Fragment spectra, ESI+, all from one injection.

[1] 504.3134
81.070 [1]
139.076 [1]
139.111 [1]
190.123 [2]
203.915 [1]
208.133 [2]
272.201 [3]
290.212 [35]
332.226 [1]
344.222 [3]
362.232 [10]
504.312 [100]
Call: Ion C27H47NNaO4S+, likely [M+Na]+ of C27H47NO4S; structure open. Class: Steroids and steroid derivatives. Another ion of the same compound would help confirm this. (p = 0.92). Retention 7.9 min.

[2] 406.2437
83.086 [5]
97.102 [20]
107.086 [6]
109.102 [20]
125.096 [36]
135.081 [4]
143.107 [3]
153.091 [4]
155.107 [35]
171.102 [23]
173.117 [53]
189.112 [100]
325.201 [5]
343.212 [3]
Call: Fragments: 189.112 C9H17O4+, 173.117 C9H17O3+, 171.102 C9H15O3+, 155.107 C9H15O2+, 125.096 C8H13O+, 109.102 C8H13+. Ion C19H36NO8+, likely [M+NH4]+ of C19H32O8; structure open. Class: Fatty Acyls. (p = 0.96). Retention 7.2 min.
Ranked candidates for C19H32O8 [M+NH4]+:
0.20 9-(8-carboxyoctanoyloxymethoxy)-9-oxononanoic acid, O=C(O)CCCCCCCC(=O)OCOC(=O)CCCCCCCC(=O)O
0.03 O=C(O)CCCCCCCC(=O)OC(CCCCCCCC(=O)O)C(=O)O (in silico)
0.77 other

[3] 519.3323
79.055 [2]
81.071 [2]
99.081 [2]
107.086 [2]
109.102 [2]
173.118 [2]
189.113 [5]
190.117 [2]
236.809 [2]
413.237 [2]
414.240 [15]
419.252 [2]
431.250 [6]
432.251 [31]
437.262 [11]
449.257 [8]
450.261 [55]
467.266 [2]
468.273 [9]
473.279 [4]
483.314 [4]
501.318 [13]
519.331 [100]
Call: Fragment formulas: 483.314 C30H43O5+, 449.257 C25H37O7+, 189.113 C9H17O4+, 173.118 C9H17O3+, 109.102 C8H13+. Formula only (level 4): C30H46O7, [M+H]+. Retention 8.9 min.

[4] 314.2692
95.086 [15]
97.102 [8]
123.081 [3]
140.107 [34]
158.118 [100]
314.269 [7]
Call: Assigned ions: 158.118 C8H16NO2+, 140.107 C8H14NO+, 95.086 C7H11+. Composition C18H36NO3+; not identified further. (p = 1.00). Retention 7.2 min.

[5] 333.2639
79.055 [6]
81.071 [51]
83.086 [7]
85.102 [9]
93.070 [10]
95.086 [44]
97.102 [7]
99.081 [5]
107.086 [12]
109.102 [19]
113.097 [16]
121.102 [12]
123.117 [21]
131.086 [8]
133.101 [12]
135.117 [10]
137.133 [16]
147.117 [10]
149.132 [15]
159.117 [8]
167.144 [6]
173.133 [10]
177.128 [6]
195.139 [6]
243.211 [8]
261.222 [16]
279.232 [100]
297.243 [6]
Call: Ion C18H37O5+, likely [M+H]+ of C18H36O5; structure open. Class: Fatty Acyls. (p = 0.96). Retention 7.0 min.
Ranked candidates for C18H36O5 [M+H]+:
0.05 CCCCCC(O)C(O)CC(O)CCCCCCCCC(=O)O (in silico)
0.04 9,10,13-trihydroxystearic acid, CCCCCC(O)CCC(O)C(O)CCCCCCCC(=O)O
0.03 9,12,13-trihydroxyoctadecanoic acid, CCCCCC(O)C(O)CCC(O)CCCCCCCC(=O)O (in silico)
0.88 other

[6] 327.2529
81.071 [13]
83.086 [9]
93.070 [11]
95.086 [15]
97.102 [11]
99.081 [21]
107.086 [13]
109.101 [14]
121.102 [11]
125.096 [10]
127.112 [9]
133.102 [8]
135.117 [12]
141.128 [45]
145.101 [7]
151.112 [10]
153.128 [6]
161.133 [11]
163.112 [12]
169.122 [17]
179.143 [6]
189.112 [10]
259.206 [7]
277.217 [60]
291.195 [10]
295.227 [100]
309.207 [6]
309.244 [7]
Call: Peaks explained: 295.227 C18H31O3+, 277.217 C18H29O2+. Ion C19H35O4+, likely [M+H]+ of C19H34O4; structure open. Class: Fatty Acyls. (p = 0.95). Retention 8.8 min.
Ranked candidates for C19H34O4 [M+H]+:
0.12 CCCCCC(=O)CCCC(=O)CCCCCCCC(=O)OC (in silico)
0.88 other

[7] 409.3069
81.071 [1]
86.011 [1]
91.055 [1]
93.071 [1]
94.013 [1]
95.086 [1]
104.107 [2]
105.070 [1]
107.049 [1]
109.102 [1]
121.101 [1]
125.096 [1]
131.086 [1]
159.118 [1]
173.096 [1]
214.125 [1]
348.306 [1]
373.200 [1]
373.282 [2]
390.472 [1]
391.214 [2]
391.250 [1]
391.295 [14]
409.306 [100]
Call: Assigned ions: 391.295 C23H39N2O3+, 104.107 C5H14NO+, 93.071 C7H9+. Ion C23H41N2O4+, likely [M+H]+ of C23H40N2O4; structure open. (p = 0.77). Retention 7.0 min.
Ranked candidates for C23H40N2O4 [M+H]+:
0.39 1-(4-nitrophenyl)-2-(tetradecylamino)propane-1,3-diol, CCCCCCCCCCCCCCNC(CO)C(O)c1ccc([N+](=O)[O-])cc1
0.05 CC(=NOCCN)C1(O)CCC2(O)C3CCC4CC(O)CCC4(C)C3CCC12C
0.56 other

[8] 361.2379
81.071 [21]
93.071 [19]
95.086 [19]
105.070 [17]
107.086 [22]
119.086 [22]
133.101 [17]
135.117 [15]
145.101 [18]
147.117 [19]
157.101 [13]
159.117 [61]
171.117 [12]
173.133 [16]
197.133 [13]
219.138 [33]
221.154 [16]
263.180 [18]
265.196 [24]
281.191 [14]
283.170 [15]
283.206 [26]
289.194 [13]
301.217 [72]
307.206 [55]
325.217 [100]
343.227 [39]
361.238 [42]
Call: Fragment formulas: 343.227 C22H31O3+, 325.217 C22H29O2+, 307.206 C22H27O+, 301.217 C20H29O2+, 219.138 C14H19O2+, 159.117 C12H15+. Composition C22H33O4+; not identified further. (p = 0.99). Retention 7.1 min.

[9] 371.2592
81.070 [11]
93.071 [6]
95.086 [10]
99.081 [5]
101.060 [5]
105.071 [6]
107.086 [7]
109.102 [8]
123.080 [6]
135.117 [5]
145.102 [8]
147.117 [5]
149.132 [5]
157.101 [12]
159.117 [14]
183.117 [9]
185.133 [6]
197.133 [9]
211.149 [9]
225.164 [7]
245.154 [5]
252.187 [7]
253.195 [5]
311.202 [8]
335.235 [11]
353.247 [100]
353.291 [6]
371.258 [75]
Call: Fragment formulas: 353.247 C24H33O2+, 159.117 C12H15+, 157.101 C12H13+, 81.070 C6H9+. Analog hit: Muricholic acid | CC(CCC(=O)O)C1CCC2C3C(O)C(O)C4CC(O)CCC4(C)C3CCC12C | [M+H-2H2O]+ | delta -2.0157 | -H2. That gives C24H35O3+. The formula is firmer than the structure. Retention 7.3 min.

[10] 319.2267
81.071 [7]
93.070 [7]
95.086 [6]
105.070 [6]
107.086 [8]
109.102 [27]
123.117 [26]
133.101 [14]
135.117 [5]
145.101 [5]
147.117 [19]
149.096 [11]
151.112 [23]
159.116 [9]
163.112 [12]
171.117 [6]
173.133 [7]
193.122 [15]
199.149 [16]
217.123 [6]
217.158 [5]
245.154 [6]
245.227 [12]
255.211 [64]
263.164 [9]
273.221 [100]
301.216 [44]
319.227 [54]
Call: Assigned ions: 301.216 C20H29O2+, 273.221 C19H29O+, 255.211 C19H27+, 151.112 C10H15O+, 123.117 C9H15+, 109.102 C8H13+. Composition C20H31O3+; not identified further. Class: Prenol lipids. (p = 1.00). Retention 7.8 min.

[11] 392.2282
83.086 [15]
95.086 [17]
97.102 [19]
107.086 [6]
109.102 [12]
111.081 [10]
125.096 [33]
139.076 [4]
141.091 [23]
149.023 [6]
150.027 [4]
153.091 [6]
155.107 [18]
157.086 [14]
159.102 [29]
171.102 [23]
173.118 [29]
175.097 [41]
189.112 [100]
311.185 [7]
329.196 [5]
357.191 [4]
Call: Fragments: 189.112 C9H17O4+, 175.097 C8H15O4+, 125.096 C8H13O+. Ion C18H34NO8+, likely [M+NH4]+ of C18H30O8; structure open. (p = 0.97). Retention 6.7 min.
Ranked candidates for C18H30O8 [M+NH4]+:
0.22 O=C(O)CCCCCCCC(=O)OCOC(=O)CCCCCCC(=O)O (in silico)
0.06 9-(8-carboxyoctanoylperoxy)-9-oxononanoic acid, O=C(O)CCCCCCCC(=O)OOC(=O)CCCCCCCC(=O)O
0.72 other

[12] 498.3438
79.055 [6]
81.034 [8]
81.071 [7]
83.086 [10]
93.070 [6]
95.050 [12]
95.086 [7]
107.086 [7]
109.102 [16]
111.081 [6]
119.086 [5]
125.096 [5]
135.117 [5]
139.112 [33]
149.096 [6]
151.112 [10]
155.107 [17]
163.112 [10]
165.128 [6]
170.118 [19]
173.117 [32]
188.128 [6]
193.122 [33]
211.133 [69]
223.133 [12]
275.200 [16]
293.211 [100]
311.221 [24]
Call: Assigned ions: 293.211 C18H29O3+, 211.133 C12H19O3+, 139.112 C9H15O+. Composition C27H48NO7+; not identified further. (p = 0.91). Retention 7.7 min.

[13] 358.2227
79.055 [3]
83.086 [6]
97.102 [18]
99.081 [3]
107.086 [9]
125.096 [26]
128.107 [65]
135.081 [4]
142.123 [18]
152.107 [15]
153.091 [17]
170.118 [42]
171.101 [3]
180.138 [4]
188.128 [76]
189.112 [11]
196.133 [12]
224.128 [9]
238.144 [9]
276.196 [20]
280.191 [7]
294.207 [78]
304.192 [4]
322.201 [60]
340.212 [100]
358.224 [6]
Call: Fragment formulas: 340.212 C18H30NO5+, 322.201 C18H28NO4+, 294.207 C17H28NO3+, 188.128 C9H18NO3+, 170.118 C9H16NO2+, 128.107 C7H14NO+. Composition C18H32NO6+; not identified further. (p = 0.99). Retention 6.7 min.

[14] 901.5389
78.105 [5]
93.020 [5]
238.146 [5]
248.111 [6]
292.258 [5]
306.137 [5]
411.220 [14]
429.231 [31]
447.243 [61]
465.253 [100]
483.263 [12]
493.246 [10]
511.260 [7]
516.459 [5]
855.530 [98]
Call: Not annotated. Retention 7.2 min.

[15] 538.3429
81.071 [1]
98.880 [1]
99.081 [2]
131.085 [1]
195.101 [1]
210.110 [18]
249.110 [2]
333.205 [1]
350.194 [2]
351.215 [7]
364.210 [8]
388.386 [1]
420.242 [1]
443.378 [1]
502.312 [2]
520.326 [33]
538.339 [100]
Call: No confident match or formula. Retention 7.6 min.

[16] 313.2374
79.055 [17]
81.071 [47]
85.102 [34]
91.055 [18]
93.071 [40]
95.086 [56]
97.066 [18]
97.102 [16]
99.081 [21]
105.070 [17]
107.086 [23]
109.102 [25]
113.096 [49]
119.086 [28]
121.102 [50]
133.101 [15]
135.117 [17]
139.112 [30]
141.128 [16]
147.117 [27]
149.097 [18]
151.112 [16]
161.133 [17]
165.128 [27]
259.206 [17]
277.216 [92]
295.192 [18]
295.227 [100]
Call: Peaks explained: 295.227 C18H31O3+, 277.216 C18H29O2+, 121.102 C9H13+, 95.086 C7H11+. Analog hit: FA 18:2;O3 | [M+H-H2O]+ | delta +2.0157 | +H2. Ion formula C18H33O4+. Treat the relationship as a lead only. Retention 7.9 min.

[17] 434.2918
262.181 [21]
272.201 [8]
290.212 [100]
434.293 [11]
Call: Main product ions: 290.212 C18H28NO2+, 272.201 C18H26NO+, 262.181 C16H24NO2+. Composition C25H40NO5+; not identified further. (p = 0.92). Retention 7.0 min.

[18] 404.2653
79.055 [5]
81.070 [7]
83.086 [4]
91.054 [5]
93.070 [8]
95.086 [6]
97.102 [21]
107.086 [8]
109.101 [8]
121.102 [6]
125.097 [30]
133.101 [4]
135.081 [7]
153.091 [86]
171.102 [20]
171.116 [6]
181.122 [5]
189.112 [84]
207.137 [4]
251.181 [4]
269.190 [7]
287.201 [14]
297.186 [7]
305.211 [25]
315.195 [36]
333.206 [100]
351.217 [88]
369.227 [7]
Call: Peaks explained: 351.217 C20H31O5+, 333.206 C20H29O4+, 153.091 C9H13O2+. Ion C20H38NO7+, likely [M+NH4]+ of C20H34O7; structure open. (p = 0.96). Retention 7.1 min.

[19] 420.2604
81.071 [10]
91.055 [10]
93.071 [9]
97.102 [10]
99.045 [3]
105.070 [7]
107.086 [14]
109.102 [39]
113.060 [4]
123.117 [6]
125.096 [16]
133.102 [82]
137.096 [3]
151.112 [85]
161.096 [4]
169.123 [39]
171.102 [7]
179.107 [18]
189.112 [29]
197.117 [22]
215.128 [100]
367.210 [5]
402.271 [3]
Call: Peaks explained: 215.128 C11H19O4+, 189.112 C9H17O4+, 169.123 C10H17O2+, 151.112 C10H15O+, 133.102 C10H13+, 109.102 C8H13+. Ion C20H38NO8+, likely [M+NH4]+ of C20H34O8; structure open. (p = 0.93). Retention 7.3 min.

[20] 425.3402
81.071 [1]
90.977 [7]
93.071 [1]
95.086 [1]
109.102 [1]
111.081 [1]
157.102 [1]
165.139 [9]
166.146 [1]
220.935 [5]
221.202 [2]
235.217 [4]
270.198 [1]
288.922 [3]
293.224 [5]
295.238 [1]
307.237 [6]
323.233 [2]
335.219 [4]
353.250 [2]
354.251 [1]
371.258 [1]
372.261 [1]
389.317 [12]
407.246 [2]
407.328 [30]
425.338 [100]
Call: Main product ions: 407.328 C24H43N2O3+, 389.317 C24H41N2O2+, 293.224 C17H29N2O2+, 235.217 C15H27N2+, 221.202 C14H25N2+, 165.139 C10H17N2+. Composition C24H45N2O4+; not identified further. (p = 0.99). Retention 6.9 min.

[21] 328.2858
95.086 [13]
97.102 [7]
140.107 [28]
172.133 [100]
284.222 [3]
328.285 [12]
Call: Main product ions: 172.133 C9H18NO2+, 140.107 C8H14NO+, 97.102 C7H13+, 95.086 C7H11+. Composition C19H38NO3+; not identified further. (p = 1.00). Retention 8.1 min.

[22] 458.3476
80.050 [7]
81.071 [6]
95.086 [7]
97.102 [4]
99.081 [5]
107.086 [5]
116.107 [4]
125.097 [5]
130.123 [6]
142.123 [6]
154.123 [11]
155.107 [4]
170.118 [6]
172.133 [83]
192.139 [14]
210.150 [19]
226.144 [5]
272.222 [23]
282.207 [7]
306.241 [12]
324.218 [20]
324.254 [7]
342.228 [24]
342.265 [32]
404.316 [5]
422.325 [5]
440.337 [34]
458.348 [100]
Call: Best ion formula, uncertain: C25H48NO6+. (p = 0.53). Retention 7.2 min.

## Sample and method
Species: Mus musculus
Acquired on: Q Exactive
Material: feces
Method: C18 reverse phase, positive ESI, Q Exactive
Health: healthy
Extract: methanol-water (4:1)
Dataset: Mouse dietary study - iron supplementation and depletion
Keywords: Dietary study, iron, metals
Repository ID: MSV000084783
